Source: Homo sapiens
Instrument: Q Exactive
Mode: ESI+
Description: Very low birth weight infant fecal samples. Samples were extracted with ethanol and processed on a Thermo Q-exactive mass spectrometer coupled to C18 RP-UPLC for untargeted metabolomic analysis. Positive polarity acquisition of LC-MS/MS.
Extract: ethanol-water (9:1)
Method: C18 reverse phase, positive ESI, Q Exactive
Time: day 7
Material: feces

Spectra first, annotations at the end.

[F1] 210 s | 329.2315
{"data": [[57.0704, 120], [67.0546, 303, "C5H7+"], [69.0702, 111, "C5H9+"], [71.0859, 117], [79.0545, 96, "C6H7+"], [81.0701, 398, "C6H9+"], [83.0857, 137, "C6H11+"], [91.0543, 133, "C7H7+"], [93.0700, 556, "C7H9+"], [95.0856, 400, "C7H11+"], [99.0442, 212], [99.0806, 131, "C6H11O+"], [107.0856, 186, "C8H11+"], [109.1013, 348, "C8H13+"], [111.0806, 171, "C7H11O+"], [119.0856, 122, "C9H11+"], [121.1012, 176, "C9H13+"], [123.0804, 106, "C8H11O+"], [123.1169, 268, "C9H15+"], [125.0962, 173, "C8H13O+"], [133.1013, 102, "C10H13+ loss of C8H20O5"], [135.1171, 142, "C10H15+ loss of C8H18O5"], [137.0963, 102, "C9H13O+ loss of C9H20O4"], [139.1117, 115], [149.0963, 94], [149.1327, 101, "C11H17+ loss of C7H16O5"], [151.1120, 99, "C10H15O+ loss of C8H18O4"], [167.1070, 106], [247.2058, 217, "C17H27O+ loss of CH6O4"], [265.2161, 999, "C17H29O2+ loss of CH2O2 + H2O"], [266.2197, 203], [275.2004, 211, "C18H27O2+ loss of 3 H2O"], [277.2160, 186], [293.2108, 371, "C18H29O3+ loss of 2 H2O"], [294.2143, 97], [311.2213, 142, "C18H31O4+ loss of H2O"]]}
[F2] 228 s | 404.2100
{"data": [[57.0341, 51, "C3H5O+"], [57.0704, 320, "C4H9+"], [59.0496, 47, "C3H7O+"], [67.0546, 77, "C5H7+"], [69.0703, 50, "C5H9+"], [79.0545, 76, "C6H7+"], [81.0702, 215, "C6H9+"], [83.0857, 55, "C6H11+"], [89.0599, 68], [93.0698, 45, "C7H9+"], [95.0857, 245, "C7H11+"], [97.0648, 46, "C6H9O+"], [105.0336, 85, "C7H5O+"], [105.0700, 99, "C8H9+"], [109.1012, 107, "C8H13+"], [121.1010, 46, "C9H13+"], [123.0806, 835, "C8H11O+"], [124.0841, 77], [125.0966, 55, "C8H13O+"], [127.1118, 251, "C8H15O+"], [133.1009, 44, "C10H13+"], [141.0911, 235, "C8H13O2+"], [145.1223, 51, "C8H17O2+"], [147.1172, 45, "C11H15+"], [149.0599, 142, "C9H9O2+"], [151.0757, 229, "C9H11O2+"], [163.0757, 200, "C10H11O2+"], [169.0865, 152, "C9H13O3+"], [179.0701, 122, "C10H11O3+"], [187.0967, 279, "C9H15O4+"], [201.1487, 999, "C11H21O3+"], [202.1517, 133], [243.1228, 354, "C12H19O5+ loss of C10H11NO"], [244.1259, 53], [369.2276, 731], [370.2312, 178]]}
[F3] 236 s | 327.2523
{"data": [[55.0548, 256, "C4H7+"], [57.0704, 295, "C4H9+"], [67.0547, 301, "C5H7+"], [69.0703, 392, "C5H9+"], [71.0859, 228, "C5H11+"], [79.0545, 157, "C6H7+"], [81.0701, 430, "C6H9+"], [83.0858, 476, "C6H11+"], [89.0599, 616], [93.0700, 243, "C7H9+"], [95.0856, 465, "C7H11+"], [97.1013, 812, "C7H13+"], [99.0806, 200, "C6H11O+"], [107.0857, 393, "C8H11+"], [109.1013, 327, "C8H13+"], [111.1169, 136, "C8H15+"], [121.1013, 189, "C9H13+"], [125.0963, 999, "C8H13O+"], [127.1118, 121, "C8H15O+"], [133.0861, 338], [133.1011, 158, "C10H13+ loss of C9H22O4"], [135.0805, 115, "C9H11O+ loss of C10H24O3"], [135.1171, 173, "C10H15+ loss of C9H20O4"], [139.1116, 135, "C9H15O+ loss of C10H20O3"], [149.0964, 176, "C10H13O+ loss of C9H22O3"], [151.0757, 131, "C9H11O2+ loss of C10H24O2"], [151.1122, 124, "C10H15O+ loss of C9H20O3"], [167.1070, 128, "C10H15O2+ loss of C9H20O2"], [171.1019, 147, "C9H15O3+ loss of C10H20O"], [189.1124, 612, "C9H17O4+ loss of C10H18"], [193.1224, 360], [275.2007, 192, "C18H27O2+ loss of CH8O2"], [291.1958, 235], [291.2322, 139, "C19H31O2+ loss of 2 H2O"], [293.2109, 340, "C18H29O3+ loss of CH6O"], [327.2516, 756, "precursor"]]}
[F4] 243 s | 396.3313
{"data": [[57.0704, 361, "C4H9+"], [59.0497, 235, "C3H7O+"], [67.0547, 70, "C5H7+"], [69.0703, 90, "C5H9+"], [71.0859, 435, "C5H11+"], [73.0652, 46, "C4H9O+"], [81.0701, 138, "C6H9+"], [83.0858, 143, "C6H11+"], [85.1014, 444, "C6H13+"], [89.0599, 999, "C4H9O2+"], [93.0702, 71, "C7H9+"], [95.0855, 133, "C7H11+"], [97.1014, 72, "C7H13+"], [99.0439, 56, "C5H7O2+"], [99.0804, 60, "C6H11O+"], [101.0234, 61, "C4H5O3+"], [105.0336, 216, "C7H5O+"], [107.0856, 73, "C8H11+"], [109.1014, 103, "C8H13+"], [117.0911, 79, "C6H13O2+"], [121.1013, 66, "C9H13+"], [125.0963, 55, "C8H13O+"], [133.0860, 656, "C6H13O3+"], [134.0894, 53], [135.1171, 52, "C10H15+"], [151.0967, 59, "C6H15O4+"], [163.0755, 359], [177.1126, 135, "C8H17O4+"], [199.1328, 55, "C11H19O3+ loss of C9H27NO3"], [229.2167, 44], [231.0631, 326], [239.1491, 318, "C10H23O6+ loss of C10H23N"], [245.0786, 502], [361.2022, 84], [379.3061, 415, "C20H43O6+ loss of NH3"], [380.3100, 86]]}
[F5] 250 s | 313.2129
{"data": [[57.0704, 33, "C4H9+"], [67.0547, 58, "C5H7+"], [69.0703, 37, "C5H9+"], [71.0860, 32, "C5H11+"], [79.0546, 29, "C6H7+"], [81.0701, 284, "C6H9+"], [83.0858, 43, "C6H11+"], [85.0650, 61, "C5H9O+"], [93.0700, 52, "C7H9+"], [95.0857, 85, "C7H11+"], [97.0650, 24, "C6H9O+"], [105.0699, 27, "C8H9+"], [107.0493, 35, "C7H7O+"], [107.0856, 60, "C8H11+"], [109.1014, 66, "C8H13+"], [119.0856, 30, "C9H11+ loss of C7H18N2O4"], [121.1013, 42, "C9H13+ loss of C7H16N2O4"], [123.1169, 36, "C9H15+ loss of C7H14N2O4"], [125.0599, 47, "C7H9O2+ loss of C9H20N2O2"], [133.1013, 29, "C10H13+ loss of C6H16N2O4"], [135.0804, 24, "C9H11O+ loss of C7H18N2O3"], [135.1169, 28, "C10H15+ loss of C6H14N2O4"], [141.1275, 29, "C9H17O+ loss of C7H12N2O3"], [145.1013, 31, "C11H13+ loss of C5H16N2O4"], [149.0599, 40, "C9H9O2+ loss of C7H20N2O2"], [149.0962, 30, "C10H13O+ loss of C6H16N2O3"], [155.1069, 30, "C9H15O2+ loss of C7H14N2O2"], [157.1013, 25, "C12H13+ loss of C4H16N2O4"], [159.1171, 45, "C12H15+ loss of C4H14N2O4"], [161.1328, 44, "C12H17+ loss of C4H12N2O4"], [253.1952, 24], [277.2146, 30], [279.2316, 41], [294.2143, 45], [295.2029, 99, "C16H27N2O3+ loss of H2O"], [313.2134, 999, "precursor"]]}
[F6] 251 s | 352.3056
{"data": [[57.0704, 312, "C4H9+"], [67.0546, 102, "C5H7+"], [69.0703, 75, "C5H9+"], [71.0859, 299, "C5H11+"], [81.0702, 206, "C6H9+"], [83.0858, 62, "C6H11+"], [85.1014, 210, "C6H13+"], [87.0443, 41, "C4H7O2+"], [89.0599, 999], [90.0632, 44], [93.0700, 69, "C7H9+"], [95.0857, 206, "C7H11+"], [97.1014, 47, "C7H13+"], [99.0805, 46, "C6H11O+"], [107.0704, 84, "C4H11O3+"], [107.0856, 74, "C8H11+"], [109.1013, 142, "C8H13+"], [119.0858, 43, "C9H11+"], [121.1013, 80, "C9H13+"], [123.1168, 88, "C9H15+"], [133.0860, 489], [135.1172, 67, "C10H15+"], [138.0495, 133], [149.1328, 39], [151.0966, 77, "C6H15O4+"], [153.1275, 58, "C10H17O+ loss of C8H25NO4"], [169.1229, 100, "C10H17O2+ loss of C8H25NO3"], [177.1129, 110], [183.1384, 52, "C11H19O2+ loss of C7H23NO3"], [184.0737, 43], [195.1229, 765, "C8H19O5+ loss of C10H23N"], [196.1259, 77], [251.2375, 48, "C17H31O+ loss of CH11NO4"], [279.2317, 80], [335.2803, 183, "C18H39O5+ loss of NH3"], [336.2825, 42]]}
[F7] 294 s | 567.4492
{"data": [[55.0549, 36], [57.0705, 512, "C4H9+"], [59.0498, 56, "C3H7O+"], [69.0703, 66, "C5H9+"], [71.0859, 497, "C5H11+"], [73.0288, 46, "C3H5O2+"], [73.0651, 81, "C4H9O+"], [81.0701, 58, "C6H9+"], [83.0859, 92, "C6H11+"], [85.1014, 355, "C6H13+"], [87.0443, 536, "C4H7O2+"], [89.0599, 999, "C4H9O2+"], [90.0634, 28], [95.0858, 63, "C7H11+"], [97.1014, 51, "C7H13+"], [99.0443, 38], [99.1172, 53, "C7H15+"], [103.0393, 87, "C4H7O3+"], [111.0807, 46, "C7H11O+"], [111.1173, 36], [113.0592, 22], [113.1326, 35], [117.0913, 64, "C6H13O2+"], [131.0705, 88, "C6H11O3+"], [133.0861, 526, "C6H13O3+"], [139.0756, 44, "C8H11O2+"], [157.0861, 33], [175.0970, 85, "C8H15O4+"], [177.1124, 132, "C8H17O4+"], [213.1131, 42, "C11H17O4+"], [283.1756, 30], [447.3474, 43], [469.3506, 73, "C27H49O6+ loss of C3H14O3"]]}
[F8] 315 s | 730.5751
{"data": [[55.0548, 22], [57.0341, 38], [57.0705, 265, "C4H9+"], [59.0497, 120, "C3H7O+"], [67.0547, 30], [69.0703, 60, "C5H9+"], [71.0860, 275, "C5H11+"], [73.0289, 91, "C3H5O2+"], [73.0652, 103, "C4H9O+"], [79.0546, 24], [81.0701, 37], [83.0858, 84, "C6H11+"], [85.1014, 215, "C6H13+"], [86.0967, 76, "C5H12N+"], [87.0443, 260, "C4H7O2+"], [89.0599, 999], [93.0702, 21], [95.0857, 80, "C7H11+"], [97.1014, 115, "C7H13+"], [107.0705, 25], [117.0910, 107, "C6H13O2+"], [125.0003, 28], [133.0861, 549], [177.1127, 173], [184.0736, 679, "C5H15NO4P+"], [185.0774, 31], [227.1274, 28], [447.3447, 31]]}
[F9] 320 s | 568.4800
{"data": [[55.0548, 24], [57.0704, 982, "C4H9+"], [58.0738, 36], [59.0497, 168, "C3H7O+"], [69.0703, 113, "C5H9+"], [71.0859, 999, "C5H11+"], [72.0893, 39], [73.0287, 56, "C3H5O2+"], [73.0651, 82, "C4H9O+"], [83.0857, 81, "C6H11+"], [85.1014, 796, "C6H13+"], [86.1047, 44], [87.0442, 95, "C4H7O2+"], [87.0806, 104, "C5H11O+"], [89.0599, 602], [97.1013, 200, "C7H13+"], [99.1169, 144, "C7H15+"], [103.0754, 29], [111.1169, 155, "C8H15+"], [113.1325, 89, "C8H17+"], [117.0911, 147, "C6H13O2+"], [125.1325, 31], [127.1482, 37], [131.0706, 28], [131.1067, 32], [133.0860, 112], [135.1018, 26], [169.1952, 105, "C12H25+"], [175.1330, 113, "C9H19O3+"], [191.1275, 40, "C9H19O4+"], [213.2215, 144, "C14H29O+"], [257.2473, 102, "C16H33O2+"], [301.2733, 271, "C18H37O3+"], [302.2768, 55], [359.3165, 30], [447.3472, 45]]}
[F10] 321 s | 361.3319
{"data": [[57.0341, 28], [57.0705, 999, "C4H9+"], [58.0737, 39], [59.0497, 374, "C3H7O+"], [69.0703, 26], [71.0859, 836, "C5H11+"], [72.0892, 40], [85.1014, 592, "C6H13+"], [86.1046, 37], [89.0599, 523], [97.1015, 22], [99.1169, 52, "C7H15+"], [105.0337, 218], [107.0703, 28], [113.1326, 23], [117.0911, 71, "C6H13O2+"], [133.0861, 80], [151.0968, 229, "C6H15O4+"], [163.0756, 507], [164.0790, 71]]}
[F11] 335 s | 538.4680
{"data": [[57.0340, 22], [57.0704, 576, "C4H9+"], [59.0497, 296, "C3H7O+"], [69.0703, 124, "C5H9+"], [71.0859, 582, "C5H11+"], [72.0892, 25], [73.0651, 22], [83.0857, 85, "C6H11+"], [85.1014, 416, "C6H13+"], [86.1048, 24], [87.0806, 134, "C5H11O+"], [89.0598, 160], [97.1013, 127, "C7H13+"], [99.1170, 55, "C7H15+"], [103.0754, 160, "C5H11O2+"], [111.1170, 89, "C8H15+"], [113.1326, 40, "C8H17+"], [117.0911, 82, "C6H13O2+"], [125.1326, 32], [127.1479, 25], [133.0860, 34], [175.1333, 43, "C9H19O3+"], [213.2215, 28], [241.2532, 24], [271.2628, 165, "C17H35O2+"], [272.2661, 25], [281.2950, 312], [282.2781, 999, "C18H36NO+"], [283.2821, 258], [284.2866, 24], [285.2781, 21], [299.3053, 242], [300.3088, 70], [329.3049, 115], [330.3091, 22], [447.3476, 28]]}
[F12] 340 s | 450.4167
{"data": [[55.0549, 41, "C4H7+"], [57.0342, 36], [57.0704, 871, "C4H9+"], [59.0497, 454, "C3H7O+"], [69.0703, 293, "C5H9+"], [71.0859, 999, "C5H11+"], [72.0894, 37], [83.0857, 188, "C6H11+"], [85.1014, 635, "C6H13+"], [87.0806, 412, "C5H11O+"], [89.0598, 75], [97.1013, 217, "C7H13+"], [99.1168, 82, "C7H15+"], [103.0754, 398, "C5H11O2+"], [111.1170, 160, "C8H15+"], [113.1325, 38], [117.0911, 59, "C6H13O2+"], [125.1324, 85, "C9H17+"], [127.1488, 32], [135.1170, 21], [143.1069, 75, "C8H15O2+"], [144.1103, 57], [195.1228, 50, "C8H19O5+"], [197.2268, 44, "C14H29+"], [241.2527, 68, "C16H33O+"], [299.2940, 301], [300.2973, 60], [357.3372, 49, "C22H45O3+ loss of C3H11NO2"], [415.3586, 76], [433.3920, 96], [434.3932, 47], [447.3502, 45]]}
[F13] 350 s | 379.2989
{"data": [[57.0704, 32], [71.0859, 39], [73.0288, 60], [81.0702, 76, "C6H9+"], [83.0857, 33], [89.0598, 36], [95.0857, 79, "C7H11+"], [109.1015, 37], [137.1324, 27], [171.0806, 206, "C12H11O+"], [172.0845, 29], [173.0963, 999, "C12H13O+"], [174.0999, 135], [187.1119, 52, "C13H15O+ loss of C14H24"], [193.1954, 84, "C14H25+ loss of C13H14O"], [199.1123, 36], [213.1272, 37], [225.1279, 45, "C16H17O+ loss of C11H22"], [266.1666, 222, "C19H22O+•"], [267.1702, 62], [379.3000, 607, "precursor"]]}
[F14] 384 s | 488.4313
{"data": [[57.0705, 218, "C4H9+"], [71.0132, 111, "C3H3O2+"], [71.0859, 386, "C5H11+"], [89.0235, 999, "C3H5O3+"], [90.0265, 23], [107.0338, 48, "C3H7O4+"], [113.1327, 21], [135.0289, 396, "C4H7O5+"]]}
[F15] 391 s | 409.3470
{"data": [[55.0548, 15, "C4H7+"], [57.0704, 73, "C4H9+"], [67.0546, 12, "C5H7+"], [69.0702, 48, "C5H9+"], [71.0859, 57, "C5H11+"], [73.0291, 11], [81.0703, 173, "C6H9+"], [83.0859, 84, "C6H11+"], [85.1016, 11, "C6H13+"], [87.0440, 15], [89.0600, 19], [90.9767, 16], [93.0701, 22, "C7H9+"], [95.0858, 96, "C7H11+"], [97.1011, 46, "C7H13+"], [105.0696, 13, "C8H9+"], [107.0856, 104, "C8H11+"], [109.1011, 59, "C8H13+"], [111.1165, 14, "C8H15+"], [121.1012, 27, "C9H13+"], [123.0802, 17, "C8H11O+"], [123.1167, 19, "C9H15+"], [133.0647, 28, "C9H9O+"], [135.1168, 58, "C10H15+"], [149.1327, 22, "C11H17+"], [161.0962, 14, "C11H13O+"], [163.1483, 23, "C12H19+"], [187.1115, 12, "C13H15O+"], [189.1282, 16, "C13H17O+"], [201.1282, 26, "C14H17O+"], [241.2538, 13, "C16H33O+ loss of C13H12"], [247.2420, 48, "C18H31+ loss of C11H14O"], [266.9451, 13], [358.3695, 13], [409.3466, 999, "precursor"]]}
[F16] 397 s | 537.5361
{"data": [[71.0859, 25], [81.0700, 22], [82.0655, 21], [93.0700, 24], [94.0652, 98, "C6H8N+"], [95.0858, 35], [105.0699, 29], [107.0859, 26], [119.0854, 23], [245.2274, 24], [250.2534, 27], [256.2619, 21], [262.2530, 717, "C18H32N+"], [263.2560, 189], [263.7753, 22], [264.2667, 73], [280.2634, 81, "C18H34NO+"], [281.2671, 32], [281.2951, 297, "C18H37N2+"], [282.2784, 999, "C18H36NO+"], [283.2831, 97], [299.3047, 209, "C18H39N2O+"], [537.5293, 25]]}
[F17] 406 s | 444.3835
{"data": [[58.0293, 50, "C2H4NO+"], [60.0449, 18, "C2H6NO+"], [64.0913, 10], [64.9776, 13], [73.0291, 19, "C3H5O2+"], [81.0701, 77, "C6H9+"], [83.0856, 23, "C6H11+"], [94.9553, 11], [95.0856, 21, "C7H11+"], [97.1012, 13, "C7H13+"], [98.1317, 12], [107.0862, 14, "C8H11+"], [107.9669, 23], [121.1014, 12, "C9H13+"], [137.1325, 11, "C10H17+"], [145.1012, 18, "C11H13+"], [147.1175, 15, "C11H15+"], [159.1164, 18, "C12H15+"], [161.1325, 21, "C12H17+"], [367.3370, 19, "C27H43+ loss of C2H7NO2"], [385.7806, 14], [426.3739, 217, "C29H48NO+ loss of H2O"], [427.3741, 78], [444.3842, 999, "precursor"]]}
[F18] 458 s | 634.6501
{"data": [[57.0339, 25], [57.0704, 22], [59.0497, 162, "C3H7O+"], [67.0547, 20], [69.0703, 29], [83.0858, 32], [87.0443, 83, "C4H7O2+"], [90.9768, 210], [95.0856, 58, "C7H11+"], [97.1014, 30], [117.0908, 36], [158.9644, 213], [226.9517, 310], [266.2842, 999, "C18H36N+"], [267.2876, 164], [284.2944, 102, "C18H38NO+"], [368.3887, 225, "C24H50NO+"], [369.3927, 75], [616.6407, 94, "C42H82NO+ loss of H2O"], [617.6428, 75], [634.6481, 82, "precursor"]]}

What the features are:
F1 (329.2315): Level 3: related to the [M+H]+ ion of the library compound, O=C(O)CCCCCCCCCCC(=O)CCCCC(=O)O, with +CH2 (+14.0157 Da). Ion C18H33O5+, neutral C18H32O5. The link is tentative.
F2 (404.2100): Likely formula C22H26O6 ([M+NH4]+, ion C22H30NO6+).
F3 (327.2523): Best ion formula, uncertain: C19H35O4+.
F4 (396.3313): Likely formula C20H42O6 ([M+NH4]+, ion C20H46NO6+).
Chance of each structure for C20H42O6 [M+NH4]+: 0.52 2-[2-[2-[2-(2-decoxyethoxy)ethoxy]ethoxy]ethoxy]ethanol, CCCCCCCCCCOCCOCCOCCOCCOCCO; 0.06 CCCCC(C)CCCCOCCOCCOCCOCCOCCO; 0.05 CCCCCCC(C)CCOCCOCCOCCOCCOCCO; 0.04 CC(C)CCCCCCCOCCOCCOCCOCCOCCO; 0.04 CCCCCC(C)CCCOCCOCCOCCOCCOCCO; 0.29 none of these
F5 (313.2129): Ion C16H29N2O4+; neutral C16H28N2O4, RDBE 4; structure open.
F6 (352.3056): Likely formula C18H38O5 ([M+NH4]+, ion C18H42NO5+).
Chance of each structure for C18H38O5 [M+NH4]+: 0.44 2-[2-[2-(2-decoxyethoxy)ethoxy]ethoxy]ethanol, CCCCCCCCCCOCCOCCOCCOCCO; 0.04 2-[2-[2-[2-(8-methylnonoxy)ethoxy]ethoxy]ethoxy]ethanol, CC(C)CCCCCCCOCCOCCOCCOCCO; 0.52 none of these
F7 (567.4492): Likely formula C30H62O9 ([M+H]+, ion C30H63O9+). Likely class: Organooxygen compounds.
Chance of each structure for C30H62O9 [M+H]+: 0.51 CCCCCCCCCCCCCCOCCOCCOCCOCCOCCOCCOCCOCCO; 0.49 none of these
F8 (730.5751): Precursor ion composition C41H81NO7P+; no structure assigned.
F9 (568.4800): Likely formula C30H62O8 ([M+NH4]+, ion C30H66NO8+).
F10 (361.3319): Likely formula C21H44O4 ([M+H]+, ion C21H45O4+). Likely class: Organooxygen compounds.
Chance of each structure for C21H44O4 [M+H]+: 0.52 1-[1-(1-dodecoxypropan-2-yloxy)propan-2-yloxy]propan-2-ol, CCCCCCCCCCCCOCC(C)OCC(C)OCC(C)O; 0.08 2-[2-(2-dodecoxypropoxy)propoxy]propan-1-ol, CCCCCCCCCCCCOC(C)COC(C)COC(C)CO; 0.40 none of these
F11 (538.4680): The ion is C29H64NO7+.
F12 (450.4167): Likely formula C25H52O5 ([M+NH4]+, ion C25H56NO5+).
Chance of each structure for C25H52O5 [M+NH4]+: 0.19 CCCCCCCCCCCCCOCC(C)OCC(C)OCC(C)OCC(C)O (in silico); 0.81 none of these
F13 (379.2989): The ion is C27H39O+.
F14 (488.4313): Likely formula C28H54O5 ([M+NH4]+, ion C28H58NO5+).
F15 (409.3470): The ion is C29H45O+. Likely class: Steroids and steroid derivatives.
Chance of each structure: 0.09 CCC(C=CC(C)C1CCC2C3CC(=O)C4=CC=CCC4(C)C3CCC12C)C(C)C as [M+H]+; 0.06 CCC(C=CC(C)C1CCC2C3C(=O)C=C4C=CCCC4(C)C3CCC12C)C(C)C as [M+H]+; 0.04 CCC(C=CC(C)C1CCC2C3C=CC4(OO)CC(O)CCC4(C)C3CCC12C)C(C)C as [M+H-2H2O]+; 0.81 none of these
F16 (537.5361): Likely formula C34H68N2O2 ([M+H]+, ion C34H69N2O2+).
Chance of each structure for C34H68N2O2 [M+H]+: 0.45 N-[2-(hexadecanoylamino)ethyl]hexadecanamide, CCCCCCCCCCCCCCCC(=O)NCCNC(=O)CCCCCCCCCCCCCCC; 0.04 2-hexyl-N-[2-(2-hexyldecanoylamino)ethyl]decanamide, CCCCCCCCC(CCCCCC)C(=O)NCCNC(=O)C(CCCCCC)CCCCCCCC; 0.51 none of these
F17 (444.3835): The ion is C29H50NO2+.
F18 (634.6501): The ion is C42H84NO2+.
